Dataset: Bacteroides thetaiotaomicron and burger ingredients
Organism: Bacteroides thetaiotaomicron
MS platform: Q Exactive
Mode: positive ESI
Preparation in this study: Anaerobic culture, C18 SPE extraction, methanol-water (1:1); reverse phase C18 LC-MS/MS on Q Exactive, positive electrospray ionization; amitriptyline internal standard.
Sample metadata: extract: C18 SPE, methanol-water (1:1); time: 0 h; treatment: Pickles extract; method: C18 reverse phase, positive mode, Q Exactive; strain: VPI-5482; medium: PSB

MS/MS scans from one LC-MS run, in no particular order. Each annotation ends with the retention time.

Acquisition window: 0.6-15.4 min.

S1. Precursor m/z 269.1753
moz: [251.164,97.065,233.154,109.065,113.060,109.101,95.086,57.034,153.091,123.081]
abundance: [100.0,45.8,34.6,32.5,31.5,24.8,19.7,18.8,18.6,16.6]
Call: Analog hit: FA 18:2;O3 | [M+H-H2O]+ | delta -42.0470 | -C3H6. 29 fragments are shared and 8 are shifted. That gives C15H25O4+. Treat the relationship as a lead only. Observed at 7.29 min.
Peak formulas, by exact mass: 95.086 C7H11+ | 97.065 C6H9O+ | 109.065 C7H9O+ | 109.101 C8H13+ | 123.081 C8H11O+ | 153.091 C9H13O2+ | 233.154 C15H21O2+ | 251.164 C15H23O3+

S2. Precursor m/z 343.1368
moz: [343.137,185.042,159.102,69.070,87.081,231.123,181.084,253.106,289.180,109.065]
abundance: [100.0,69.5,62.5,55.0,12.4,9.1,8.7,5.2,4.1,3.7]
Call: C14H24NaO8+; most likely C14H24O8 as [M+Na]+. No structure assigned. Observed at 7.43 min.
Peak formulas, by exact mass: 69.070 C5H9+ | 87.081 C5H11O+ | 109.065 C7H9O+ | 159.102 C8H15O3+ | 181.084 C8H14NaO3+ | 185.042 C6H10NaO5+ | 231.123 C11H19O5+ | 253.106 C11H18NaO5+ | 343.137 C14H24NaO8+ precursor

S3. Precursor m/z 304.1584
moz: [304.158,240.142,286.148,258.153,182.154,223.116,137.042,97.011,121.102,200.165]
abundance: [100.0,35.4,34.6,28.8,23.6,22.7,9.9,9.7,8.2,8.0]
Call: C14H26NO4S+; most likely C14H25NO4S as [M+H]+. No structure assigned. Class: Carboxylic acids and derivatives. Observed at 7.07 min.
Chance of each structure for C14H25NO4S [M+H]+: 15% O=C(O)CCCCCCCCCC1NC(C(=O)O)CS1 (in silico) | 85% none of these
Peak formulas, by exact mass: 97.011 C5H5S+ | 121.102 C9H13+ | 137.042 C8H9S+ | 182.154 C11H20NO+ | 200.165 C11H22NO2+ | 223.116 C13H19OS+ | 240.142 C13H22NOS+ | 258.153 C13H24NO2S+ | 286.148 C14H24NO3S+ | 304.158 C14H26NO4S+ precursor

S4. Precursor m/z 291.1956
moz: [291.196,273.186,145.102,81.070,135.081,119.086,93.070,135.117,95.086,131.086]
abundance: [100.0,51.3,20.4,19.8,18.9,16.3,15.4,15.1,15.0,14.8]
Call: Composition C18H27O3+; not identified further. Observed at 7.89 min.
Peak formulas, by exact mass: 81.070 C6H9+ | 93.070 C7H9+ | 95.086 C7H11+ | 119.086 C9H11+ | 131.086 C10H11+ | 135.081 C9H11O+ | 135.117 C10H15+ | 145.102 C11H13+ | 273.186 C18H25O2+ | 291.196 C18H27O3+ precursor

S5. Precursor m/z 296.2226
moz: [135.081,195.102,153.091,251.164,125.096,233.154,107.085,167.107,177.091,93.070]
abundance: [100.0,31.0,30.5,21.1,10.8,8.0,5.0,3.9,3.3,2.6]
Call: Ion formula probably C17H30NO3+. Observed at 8.28 min.
Peak formulas, by exact mass: 107.085 C8H11+ | 125.096 C8H13O+ | 135.081 C9H11O+ | 153.091 C9H13O2+ | 195.102 C11H15O3+ | 233.154 C15H21O2+ | 251.164 C15H23O3+

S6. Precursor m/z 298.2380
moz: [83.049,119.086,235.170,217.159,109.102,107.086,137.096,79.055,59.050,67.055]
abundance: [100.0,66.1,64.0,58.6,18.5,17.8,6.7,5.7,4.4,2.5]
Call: C17H32NO3+; most likely C17H28O3 as [M+NH4]+. No structure assigned. Observed at 8.02 min.
Peak formulas, by exact mass: 59.050 C3H7O+ | 79.055 C6H7+ | 83.049 C5H7O+ | 107.086 C8H11+ | 109.102 C8H13+ | 119.086 C9H11+ | 137.096 C9H13O+ | 217.159 C15H21O+ | 235.170 C15H23O2+

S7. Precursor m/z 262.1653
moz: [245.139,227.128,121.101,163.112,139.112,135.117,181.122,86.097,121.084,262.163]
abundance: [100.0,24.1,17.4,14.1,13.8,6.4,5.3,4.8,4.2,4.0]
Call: Composition C12H24NO5+; not identified further. Observed at 6.93 min.
Peak formulas, by exact mass: 121.101 C9H13+ | 135.117 C10H15+ | 139.112 C9H15O+ | 163.112 C11H15O+ | 181.122 C11H17O2+ | 227.128 C12H19O4+ | 245.139 C12H21O5+ | 262.163 C12H24NO5+ precursor

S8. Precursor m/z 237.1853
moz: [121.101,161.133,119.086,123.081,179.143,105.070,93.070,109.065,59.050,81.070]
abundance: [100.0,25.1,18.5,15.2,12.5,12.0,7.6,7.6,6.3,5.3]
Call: Composition C15H25O2+; not identified further. Observed at 7.95 min.
Peak formulas, by exact mass: 59.050 C3H7O+ | 81.070 C6H9+ | 93.070 C7H9+ | 105.070 C8H9+ | 109.065 C7H9O+ | 119.086 C9H11+ | 121.101 C9H13+ | 123.081 C8H11O+ | 161.133 C12H17+ | 179.143 C12H19O+

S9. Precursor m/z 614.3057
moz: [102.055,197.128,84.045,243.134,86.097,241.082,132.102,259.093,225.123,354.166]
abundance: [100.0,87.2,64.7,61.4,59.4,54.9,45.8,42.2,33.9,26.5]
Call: C27H44N5O11+; most likely C27H43N5O11 as [M+H]+. No structure assigned. Observed at 6.75 min.
Chance of each structure for C27H43N5O11 [M+H]+: 11% CC(C)CC(NC(=O)C(CCC(=O)O)NC(=O)C(CCC(=O)O)NC(=O)C(CC(C)C)NC(=O)C1CCC(=O)N1)C(=O)O (in silico) | 5% CCC(C)C(NC(=O)C(CCC(=O)O)NC(=O)C(CCC(=O)O)NC(=O)C(NC(=O)C1CCC(=O)N1)C(C)CC)C(=O)O (in silico) | 84% none of these
Peak formulas, by exact mass: 84.045 C4H6NO+ | 86.097 C5H12N+ | 102.055 C4H8NO2+ | 132.102 C6H14NO2+ | 197.128 C10H17N2O2+ | 225.123 C11H17N2O3+ | 241.082 C10H13N2O5+ | 243.134 C11H19N2O4+ | 259.093 C10H15N2O6+ | 354.166 C16H24N3O6+

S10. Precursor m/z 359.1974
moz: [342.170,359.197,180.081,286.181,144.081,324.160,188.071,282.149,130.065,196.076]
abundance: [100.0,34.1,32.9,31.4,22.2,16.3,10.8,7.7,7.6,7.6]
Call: C20H27N2O4+; most likely C20H26N2O4 as [M+H]+. No structure assigned. Observed at 7.01 min.
Chance of each structure for C20H26N2O4 [M+H]+: 17% O=C(O)CCCCCCCC1NC(C(=O)O)Cc2c1[nH]c1ccccc21 (in silico) | 83% none of these
Peak formulas, by exact mass: 130.065 C9H8N+ | 144.081 C10H10N+ | 180.081 C13H10N+ | 188.071 C11H10NO2+ | 196.076 C13H10NO+ | 282.149 C18H20NO2+ | 286.181 C18H24NO2+ | 324.160 C20H22NO3+ | 342.170 C20H24NO4+ | 359.197 C20H27N2O4+ precursor

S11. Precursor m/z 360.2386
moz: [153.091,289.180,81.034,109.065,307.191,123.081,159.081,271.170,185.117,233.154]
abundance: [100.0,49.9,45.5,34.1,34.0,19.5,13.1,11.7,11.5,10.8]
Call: C18H34NO6+; most likely C18H30O6 as [M+NH4]+. No structure assigned. Observed at 7.66 min.
Peak formulas, by exact mass: 81.034 C5H5O+ | 109.065 C7H9O+ | 123.081 C8H11O+ | 153.091 C9H13O2+ | 159.081 C11H11O+ | 185.117 C10H17O3+ | 233.154 C15H21O2+ | 271.170 C18H23O2+ | 289.180 C18H25O3+ | 307.191 C18H27O4+

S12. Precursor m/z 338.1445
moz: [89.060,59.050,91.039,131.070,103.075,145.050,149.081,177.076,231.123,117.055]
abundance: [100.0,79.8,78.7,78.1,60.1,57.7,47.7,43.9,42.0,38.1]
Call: Composition C13H24NO9+; not identified further. Class: Carboxylic acids and derivatives. Observed at 7.25 min.
Peak formulas, by exact mass: 59.050 C3H7O+ | 89.060 C4H9O2+ | 91.039 C3H7O3+ | 103.075 C5H11O2+ | 117.055 C5H9O3+ | 131.070 C6H11O3+ | 145.050 C6H9O4+ | 149.081 C6H13O4+ | 177.076 C7H13O5+ | 231.123 C11H19O5+

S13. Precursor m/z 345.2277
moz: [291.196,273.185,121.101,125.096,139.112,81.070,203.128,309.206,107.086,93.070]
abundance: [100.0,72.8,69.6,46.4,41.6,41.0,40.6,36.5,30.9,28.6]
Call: C18H33O6+; most likely C18H32O6 as [M+H]+. No structure assigned. Observed at 8.37 min.
Chance of each structure for C18H32O6 [M+H]+: 13% delta14-9-PhytoF, CCC(O)C=CC(O)C1CC(O)C(CCCCCCCC(=O)O)O1 | 8% FA 18:2+4O, CCC(O)C1CC(O)C(C=CC(O)CCCCCCCC(=O)O)O1 | 6% delta10-13-PhytoF, CCC1OC(C(O)C=CC(O)CCCCCCCC(=O)O)CC1O | 4% delta14-10-PhytoF, CCC(O)C=CC1OC(C(O)CCCCCCCC(=O)O)CC1O | 69% none of these
Peak formulas, by exact mass: 81.070 C6H9+ | 93.070 C7H9+ | 107.086 C8H11+ | 121.101 C9H13+ | 125.096 C8H13O+ | 139.112 C9H15O+ | 203.128 C10H19O4+ | 273.185 C18H25O2+ | 291.196 C18H27O3+ | 309.206 C18H29O4+

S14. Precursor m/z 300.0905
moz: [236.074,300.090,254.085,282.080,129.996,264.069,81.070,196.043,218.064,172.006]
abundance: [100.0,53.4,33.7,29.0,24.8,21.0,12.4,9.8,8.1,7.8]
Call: C13H18NO5S+; most likely C13H17NO5S as [M+H]+. No structure assigned. Observed at 8.49 min.
Peak formulas, by exact mass: 81.070 C6H9+ | 129.996 C4H4NO2S+ | 172.006 C6H6NO3S+ | 196.043 C9H10NO2S+ | 218.064 C12H12NOS+ | 236.074 C12H14NO2S+ | 254.085 C12H16NO3S+ | 264.069 C13H14NO3S+ | 282.080 C13H16NO4S+ | 300.090 C13H18NO5S+ precursor

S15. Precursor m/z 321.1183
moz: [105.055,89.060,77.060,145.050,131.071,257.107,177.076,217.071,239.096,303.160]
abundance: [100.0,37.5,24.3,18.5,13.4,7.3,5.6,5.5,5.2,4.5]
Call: Ion formula probably C13H21O9+. Observed at 8.06 min.
Chance of each structure for C13H20O9 [M+H]+: 13% COC(=O)C(C)OC(=O)C(C)OC(=O)C(C)OC(=O)C(C)O (in silico) | 87% none of these
Peak formulas, by exact mass: 77.060 C3H9O2+ | 89.060 C4H9O2+ | 105.055 C4H9O3+ | 131.071 C6H11O3+ | 145.050 C6H9O4+ | 177.076 C7H13O5+ | 217.071 C9H13O6+

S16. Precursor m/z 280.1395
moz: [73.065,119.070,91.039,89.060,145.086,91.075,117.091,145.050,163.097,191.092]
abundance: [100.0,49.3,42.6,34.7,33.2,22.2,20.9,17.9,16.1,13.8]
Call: Composition C11H22NO7+; not identified further. Observed at 6.84 min.
Peak formulas, by exact mass: 73.065 C4H9O+ | 89.060 C4H9O2+ | 91.039 C3H7O3+ | 91.075 C4H11O2+ | 117.091 C6H13O2+ | 119.070 C5H11O3+ | 145.050 C6H9O4+ | 145.086 C7H13O3+ | 163.097 C7H15O4+ | 191.092 C8H15O5+

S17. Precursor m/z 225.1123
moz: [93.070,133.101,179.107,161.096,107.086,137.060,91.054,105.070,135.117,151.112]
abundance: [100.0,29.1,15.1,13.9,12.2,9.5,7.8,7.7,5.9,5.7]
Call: Composition C12H17O4+; not identified further. Observed at 7.73 min.
Peak formulas, by exact mass: 91.054 C7H7+ | 93.070 C7H9+ | 105.070 C8H9+ | 107.086 C8H11+ | 133.101 C10H13+ | 135.117 C10H15+ | 137.060 C8H9O2+ | 151.112 C10H15O+ | 161.096 C11H13O+ | 179.107 C11H15O2+

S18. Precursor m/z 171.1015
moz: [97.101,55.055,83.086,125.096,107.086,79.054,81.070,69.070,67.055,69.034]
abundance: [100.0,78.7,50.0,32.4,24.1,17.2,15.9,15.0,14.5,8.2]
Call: Composition C9H15O3+; not identified further. Class: Lactones. Observed at 6.69 min.
Peak formulas, by exact mass: 55.055 C4H7+ | 67.055 C5H7+ | 69.034 C4H5O+ | 69.070 C5H9+ | 79.054 C6H7+ | 81.070 C6H9+ | 83.086 C6H11+ | 97.101 C7H13+ | 107.086 C8H11+ | 125.096 C8H13O+

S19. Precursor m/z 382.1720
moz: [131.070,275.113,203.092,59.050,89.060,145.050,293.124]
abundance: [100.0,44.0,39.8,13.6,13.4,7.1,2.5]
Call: C15H28NO10+; most likely C15H24O10 as [M+NH4]+. No structure assigned. Class: Carboxylic acids and derivatives. Observed at 7.18 min.
Chance of each structure for C15H24O10 [M+NH4]+: 35% CC(O)C(=O)OC(C)C(=O)OCCCOC(=O)C(C)OC(=O)C(C)O | 9% CC(COC(=O)C(C)OC(=O)C(C)O)OC(=O)C(C)OC(=O)C(C)O (in silico) | 56% none of these
Peak formulas, by exact mass: 59.050 C3H7O+ | 89.060 C4H9O2+ | 131.070 C6H11O3+ | 145.050 C6H9O4+ | 203.092 C9H15O5+ | 275.113 C12H19O7+

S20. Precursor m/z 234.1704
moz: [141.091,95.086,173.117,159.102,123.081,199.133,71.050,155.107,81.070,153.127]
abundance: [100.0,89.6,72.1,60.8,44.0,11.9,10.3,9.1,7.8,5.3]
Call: C11H24NO4+; most likely C11H20O4 as [M+NH4]+. No structure assigned. Observed at 6.91 min.
Peak formulas, by exact mass: 71.050 C4H7O+ | 81.070 C6H9+ | 95.086 C7H11+ | 123.081 C8H11O+ | 141.091 C8H13O2+ | 153.127 C10H17O+ | 155.107 C9H15O2+ | 159.102 C8H15O3+ | 173.117 C9H17O3+ | 199.133 C11H19O3+

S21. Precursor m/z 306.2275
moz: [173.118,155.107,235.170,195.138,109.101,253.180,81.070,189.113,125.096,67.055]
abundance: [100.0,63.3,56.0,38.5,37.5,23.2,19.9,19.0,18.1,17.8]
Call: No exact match. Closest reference: FA 18:1;O3 ([M+NH4]+ 348.2744), shifted by -42.0470 (-C3H6). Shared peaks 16, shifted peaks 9. Ion C15H32NO5+, neutral C15H28O5. Treat the relationship as a lead only. Observed at 6.97 min.
Peak formulas, by exact mass: 67.055 C5H7+ | 81.070 C6H9+ | 109.101 C8H13+ | 125.096 C8H13O+ | 155.107 C9H15O2+ | 173.118 C9H17O3+ | 195.138 C12H19O2+ | 235.170 C15H23O2+ | 253.180 C15H25O3+

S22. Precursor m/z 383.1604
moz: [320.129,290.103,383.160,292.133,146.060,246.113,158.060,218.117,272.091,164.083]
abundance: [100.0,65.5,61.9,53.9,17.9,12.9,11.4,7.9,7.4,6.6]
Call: Formula only (level 4): C21H22N2O5, [M+H]+. Observed at 6.99 min.
Peak formulas, by exact mass: 146.060 C9H8NO+ | 158.060 C10H8NO+ | 218.117 C13H16NO2+ | 246.113 C14H16NO3+ | 272.091 C15H14NO4+ | 290.103 C15H16NO5+ | 292.133 C19H18NO2+ | 320.129 C20H18NO3+ | 383.160 C21H23N2O5+ precursor

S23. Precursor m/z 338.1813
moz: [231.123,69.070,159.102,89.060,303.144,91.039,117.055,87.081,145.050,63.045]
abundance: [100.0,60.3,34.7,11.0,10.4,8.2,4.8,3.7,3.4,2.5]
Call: C14H28NO8+; most likely C14H24O8 as [M+NH4]+. No structure assigned. Observed at 7.46 min.
Peak formulas, by exact mass: 69.070 C5H9+ | 89.060 C4H9O2+ | 91.039 C3H7O3+ | 117.055 C5H9O3+ | 159.102 C8H15O3+ | 231.123 C11H19O5+ | 303.144 C14H23O7+

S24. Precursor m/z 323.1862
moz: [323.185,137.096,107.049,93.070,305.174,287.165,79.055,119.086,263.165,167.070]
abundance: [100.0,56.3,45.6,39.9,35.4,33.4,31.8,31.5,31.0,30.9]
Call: Composition C18H27O5+; not identified further. Observed at 8.01 min.
Peak formulas, by exact mass: 79.055 C6H7+ | 93.070 C7H9+ | 107.049 C7H7O+ | 119.086 C9H11+ | 137.096 C9H13O+ | 167.070 C9H11O3+ | 263.165 C16H23O3+ | 287.165 C18H23O3+ | 323.185 C18H27O5+ precursor

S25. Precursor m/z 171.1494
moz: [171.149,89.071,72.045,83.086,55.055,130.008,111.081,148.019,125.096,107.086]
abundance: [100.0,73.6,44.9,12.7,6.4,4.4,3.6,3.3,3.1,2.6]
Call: C9H19N2O+; most likely C9H18N2O as [M+H]+. No structure assigned. Observed at 6.86 min.
Chance of each structure for C9H18N2O [M+H]+: 50% 3-Cyclohexyl-1,1-dimethylurea, CN(C)C(=O)NC1CCCCC1 | 50% none of these
Peak formulas, by exact mass: 55.055 C4H7+ | 72.045 C3H6NO+ | 83.086 C6H11+ | 89.071 C3H9N2O+ | 111.081 C7H11O+ | 125.096 C8H13O+ | 171.149 C9H19N2O+ precursor
